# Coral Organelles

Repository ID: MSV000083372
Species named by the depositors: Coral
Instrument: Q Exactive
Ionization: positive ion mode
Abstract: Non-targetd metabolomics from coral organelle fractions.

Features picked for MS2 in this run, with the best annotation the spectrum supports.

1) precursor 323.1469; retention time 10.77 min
VERY STRONG: 323.1471 [C15H24NaO6+ (precursor)]. STRONG: 265.1051 [C12H18NaO5+ loss of C3H6O],235.1308 [C12H20NaO3+ loss of C3H4O3]. MEDIUM: 305.2480,209.0788 [C9H14NaO4+],207.1746,193.0838 [C9H14NaO3+],177.0888 [C9H14NaO2+],123.0418 [C5H8NaO2+],121.1012 [C9H13+],109.1013 [C8H13+],107.0857 [C8H11+],95.0856 [C7H11+],93.0701 [C7H9+],81.0701 [C6H9+]. WEAK: 137.0575 [C6H10NaO2+],135.1168 [C10H15+],99.0806 [C6H11O+].
-> Ion C15H24NaO6+, likely [M+Na]+ of C15H24O6; structure open.

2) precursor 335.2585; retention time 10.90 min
VERY STRONG: 335.2581 [C21H35O3+ (precursor)],151.1120 [C10H15O+]. STRONG: 179.1433 [C12H19O+]. MEDIUM: 303.2321 [C20H31O2+ loss of CH4O],279.1959 [C17H27O3+ loss of C4H8],123.0806 [C8H11O+],109.0649 [C7H9O+],95.0856 [C7H11+],81.0702 [C6H9+]. WEAK: 277.1414,165.1277 [C11H17O+],139.1118 [C9H15O+],137.0962 [C9H13O+],123.1169,121.1012 [C9H13+],119.0857 [C9H11+],109.1013 [C8H13+],107.0856.
-> Ion C21H35O3+, likely [M+H]+ of C21H34O3; structure open.
Ranked candidates for C21H34O3 [M+H]+: CCCc1oc(C=CCCCCCCCCC(=O)OC)c(C)c1C (in silico) (0.16); COC(=O)CC(C)CCC1(C)C2=C(CCC1C)C(C)(C)C(=O)CC2 (0.03); none of these (0.81)

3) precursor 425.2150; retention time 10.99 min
VERY STRONG: 425.2148 [C20H34NaO8+ (precursor)],237.1101 [C11H18NaO4+],123.0417 [C5H8NaO2+]. STRONG: 295.1521 [C14H24NaO5+],195.0999 [C9H16NaO3+],193.0841 [C9H14NaO3+],181.0835 [C8H14NaO3+],179.0682 [C8H12NaO3+],137.0572 [C6H10NaO2+]. MEDIUM: 351.1794,277.1412 [C14H22NaO4+],253.1420 [C12H22NaO4+],253.1036,235.1297 [C12H20NaO3+],223.0947 [C10H16NaO4+],209.0778 [C9H14NaO4+],197.0786 [C8H14NaO4+],177.0887 [C9H14NaO2+].
-> Ion C20H34NaO8+, likely [M+Na]+ of C20H34O8; structure open.

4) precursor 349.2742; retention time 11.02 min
VERY STRONG: 349.2716 [C22H37O3+ (precursor)],317.2482 [C21H33O2+ loss of CH4O]. STRONG: 291.1582,179.1433 [C12H19O+],165.1274 [C11H17O+],123.0806 [C8H11O+]. MEDIUM: 293.2118 [C18H29O3+ loss of C4H8],291.1221,261.1845 [C17H25O2+ loss of C5H12O],177.1284 [C12H17O+],133.1012 [C10H13+],123.0420,121.1014 [C9H13+],111.0809 [C7H11O+],109.1012 [C8H13+],109.0652 [C7H9O+],95.0860 [C7H11+],81.0703 [C6H9+].
-> Composition C22H37O3+; not identified further.

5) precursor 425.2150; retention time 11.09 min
VERY STRONG: 425.2140 [C20H34NaO8+ (precursor)],237.1099 [C11H18NaO4+],123.0417 [C5H8NaO2+]. STRONG: 351.1782 [C17H28NaO6+ loss of C3H6O2],295.1509 [C14H24NaO5+],209.0786 [C9H14NaO4+],195.0992 [C9H16NaO3+],193.0837 [C9H14NaO3+],181.0836 [C8H14NaO3+],179.0679 [C8H12NaO3+],177.0886 [C9H14NaO2+],137.0573 [C6H10NaO2+]. MEDIUM: 293.1352,253.1409 [C12H22NaO4+],253.1049 [C11H18NaO5+],235.1310 [C12H20NaO3+],223.0941 [C10H16NaO4+],197.0787 [C8H14NaO4+].
-> Ion C20H34NaO8+, likely [M+Na]+ of C20H34O8; structure open.

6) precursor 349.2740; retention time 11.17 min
VERY STRONG: 349.2738 [C22H37O3+ (precursor)]. STRONG: 293.2111 [C18H29O3+ loss of C4H8],179.1430 [C12H19O+],123.0804 [C8H11O+]. MEDIUM: 331.2631 [C22H35O2+ loss of H2O]. WEAK: 275.2006 [C18H27O2+ loss of C4H10O],151.1118 [C10H15O+],149.1325 [C11H17+],137.0961 [C9H13O+],133.1012 [C10H13+],121.1011 [C9H13+],119.0856 [C9H11+],109.1012 [C8H13+],109.0648 [C7H9O+],107.0855 [C8H11+],95.0855 [C7H11+],93.0699 [C7H9+],81.0700 [C6H9+].
-> Ion C22H37O3+, likely [M+H]+ of C22H36O3; structure open.
Ranked candidates for C22H36O3 [M+H]+: 12,15-Epoxy-13,14-dimethyleicosa-10,12,14-trienoic acid, CCCCCc1oc(C=CCCCCCCCCC(=O)O)c(C)c1C (0.25); none of these (0.75)

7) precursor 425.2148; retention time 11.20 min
VERY STRONG: 425.2143 [C20H34NaO8+ (precursor)],393.2379,237.1099 [C11H18NaO4+],123.0417 [C5H8NaO2+]. STRONG: 295.1519 [C14H24NaO5+],195.0992 [C9H16NaO3+],193.0835 [C9H14NaO3+],181.0832 [C8H14NaO3+],179.0679 [C8H12NaO3+],177.0893 [C9H14NaO2+],137.0576 [C6H10NaO2+]. MEDIUM: 351.1784 [C17H28NaO6+ loss of C3H6O2],307.1522 [C15H24NaO5+],253.1405 [C12H22NaO4+],251.1261 [C12H20NaO4+],235.1311 [C12H20NaO3+],223.0945 [C10H16NaO4+],209.0784 [C9H14NaO4+].
-> Ion C20H34NaO8+, likely [M+Na]+ of C20H34O8; structure open.

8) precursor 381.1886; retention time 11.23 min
VERY STRONG: 381.1895 [C18H30NaO7+ (precursor)],209.0786 [C9H14NaO4+]. STRONG: 323.1460 [C15H24NaO6+ loss of C3H6O],237.1099 [C11H18NaO4+],195.0992 [C9H16NaO3+],193.0838 [C9H14NaO3+],123.0416 [C5H8NaO2+]. MEDIUM: 340.3578,293.1726 [C15H26NaO4+ loss of C3H4O3],267.1214 [C12H20NaO5+],251.1253 [C12H20NaO4+],223.0947 [C10H16NaO4+],179.1040 [C9H16NaO2+],179.0680 [C8H12NaO3+],177.0883 [C9H14NaO2+],137.0574 [C6H10NaO2+],109.1014 [C8H13+],95.0855 [C7H11+].
-> Ion C18H30NaO7+, likely [M+Na]+ of C18H30O7; structure open.

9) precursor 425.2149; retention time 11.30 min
VERY STRONG: 425.2132 [C20H34NaO8+ (precursor)],237.1100 [C11H18NaO4+],123.0417 [C5H8NaO2+]. STRONG: 351.1776 [C17H28NaO6+ loss of C3H6O2],295.1518 [C14H24NaO5+],195.0992 [C9H16NaO3+],193.0835 [C9H14NaO3+],181.0833 [C8H14NaO3+],179.0681 [C8H12NaO3+],137.0575 [C6H10NaO2+]. MEDIUM: 277.1426,253.1409 [C12H22NaO4+],251.1258 [C12H20NaO4+],235.1306 [C12H20NaO3+],209.0787 [C9H14NaO4+],197.0783 [C8H14NaO4+],177.0888 [C9H14NaO2+],121.0624 [C6H10NaO+].
-> Ion C20H34NaO8+, likely [M+Na]+ of C20H34O8; structure open.

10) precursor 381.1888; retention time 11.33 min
VERY STRONG: 381.1887 [C18H30NaO7+ (precursor)],209.0785 [C9H14NaO4+]. STRONG: 323.1467 [C15H24NaO6+ loss of C3H6O],237.1099 [C11H18NaO4+],195.0993 [C9H16NaO3+],193.0836 [C9H14NaO3+],123.0417 [C5H8NaO2+]. MEDIUM: 340.1619,307.2424,293.1728 [C15H26NaO4+ loss of C3H4O3],251.1259 [C12H20NaO4+],251.0889 [C11H16NaO5+],223.0945 [C10H16NaO4+],179.1042 [C9H16NaO2+],179.0680 [C8H12NaO3+],177.0880 [C9H14NaO2+],137.0578 [C6H10NaO2+],109.1012 [C8H13+].
-> Ion C18H30NaO7+, likely [M+Na]+ of C18H30O7; structure open.

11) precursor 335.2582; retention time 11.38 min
VERY STRONG: 335.2578 [C21H35O3+ (precursor)],151.1119 [C10H15O+]. MEDIUM: 303.2317 [C20H31O2+ loss of CH4O],277.1410,179.1432 [C12H19O+],123.0805 [C8H11O+],121.1012 [C9H13+],109.1013 [C8H13+],109.0649 [C7H9O+],95.0856 [C7H11+],81.0701 [C6H9+]. WEAK: 165.1274,147.1171,139.1116,137.0965,123.1169,119.0855,107.0856.
-> Ion C21H35O3+, likely [M+H]+ of C21H34O3; structure open.
Ranked candidates for C21H34O3 [M+H]+: CCCc1oc(C=CCCCCCCCCC(=O)OC)c(C)c1C (in silico) (0.16); COC(=O)CC(C)CCC1(C)C2=C(CCC1C)C(C)(C)C(=O)CC2 (0.03); none of these (0.81)

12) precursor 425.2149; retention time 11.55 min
VERY STRONG: 425.2135 [C20H34NaO8+ (precursor)],237.1100 [C11H18NaO4+],123.0417 [C5H8NaO2+]. STRONG: 351.1778 [C17H28NaO6+ loss of C3H6O2],295.1516 [C14H24NaO5+],253.1051 [C11H18NaO5+],195.0994 [C9H16NaO3+],193.0839 [C9H14NaO3+],181.0837 [C8H14NaO3+],179.0680 [C8H12NaO3+],177.0886 [C9H14NaO2+],137.0573 [C6H10NaO2+]. MEDIUM: 307.1523 [C15H24NaO5+],253.1412 [C12H22NaO4+],251.1255 [C12H20NaO4+],235.1314 [C12H20NaO3+],223.0952 [C10H16NaO4+],209.0786 [C9H14NaO4+].
-> Ion C20H34NaO8+, likely [M+Na]+ of C20H34O8; structure open.
